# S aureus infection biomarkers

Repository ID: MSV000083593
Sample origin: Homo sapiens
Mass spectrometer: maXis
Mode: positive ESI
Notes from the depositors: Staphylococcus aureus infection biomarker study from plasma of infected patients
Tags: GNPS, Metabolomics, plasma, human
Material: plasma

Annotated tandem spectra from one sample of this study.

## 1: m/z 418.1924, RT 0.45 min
STRONG: [115.050 [C4H7N2O2+] / 118.085 [C5H12NO2+] / 129.102 [C6H13N2O+] / 169.059 [C7H9N2O3+] / 172.069 / 175.106 [C7H15N2O3+] / 181.063 / 198.089 / 226.083 / 242.116]
Interpretation: Likely formula C16H27N5O8 ([M+H]+, ion C16H28N5O8+). Likely class: Polypeptides. Confidence 0.97.
Chance of each structure for C16H27N5O8 [M+H]+: CC(C)C(NC(=O)CNC(=O)CNC(=O)CNC(=O)C(N)CCC(=O)O)C(=O)O (in silico): 0.22; none of these: 0.78

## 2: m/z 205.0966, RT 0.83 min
STRONG: [115.054 [C9H7+ loss of C2H6N2O2] / 117.057 / 118.064 [C8H8N+ (piece *c1c[nH]c2ccccc12)] / 130.064 [C9H8N+ indolylmethyl (quinolinium)] / 132.080 [C9H10N+ (piece *Cc1c[nH]c2ccccc12)] / 142.065 [C10H8N+ loss of CH5NO2] / 143.072 / 144.079 [C10H10N+ loss of CH3NO2] / 146.059 [C9H8NO+ loss of C2H5NO] / 170.059 [C11H8NO+ loss of H2O + NH3]]
Interpretation: [M+H]+, C11H12N2O2, NC(Cc1c[nH]c2ccccc12)C(=O)O, Tryptophan [level 2]. (Organoheterocyclic compounds / Indoles and derivatives)

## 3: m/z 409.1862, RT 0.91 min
STRONG: [146.059 [C9H8NO+] / 188.070 [C11H10NO2+]]
MEDIUM: [144.078 / 147.067 [C7H7N4+] / 159.093 / 189.073 / 205.097 [C11H13N2O2+]]
WEAK: [118.064 / 160.074 / 170.059 [C11H8NO+]]
Interpretation: Composition C22H25N4O4+; not identified further. Likely class: Indoles and derivatives. Confidence 0.99.
Chance of each structure for C11H12N2O2 [2M+H]+: Tryptophan, NC(Cc1c[nH]c2ccccc12)C(=O)O: 0.30; none of these: 0.70

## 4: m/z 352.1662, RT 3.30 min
STRONG: [120.078 / 146.058 [C9H8NO+] / 188.069 [C11H10NO2+ loss of C9H12N2O]]
MEDIUM: [103.053 [C8H7+] / 121.084 / 144.081 / 147.057 / 159.093 / 189.071 / 205.092]
Interpretation: Level 3: C20H21N3O3 | [M+H]+ | H-phe-trp-oh or isomer | c1ccccc1CC(N)C(=O)NC(Cc1c[nH]c2ccccc12)C(=O)O

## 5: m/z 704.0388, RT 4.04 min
STRONG: [120.080 [C8H10N+] / 129.102 [C6H13N2O+] / 158.092 [C6H12N3O2+] / 159.074 / 187.069 / 221.128 / 222.131 / 232.141 / 644.014]
MEDIUM: [136.077 [C5H11FNO2+]]
Interpretation: Ion C19H22ClF3N3O20+; neutral C19H21ClF3N3O20, RDBE 9; structure open.
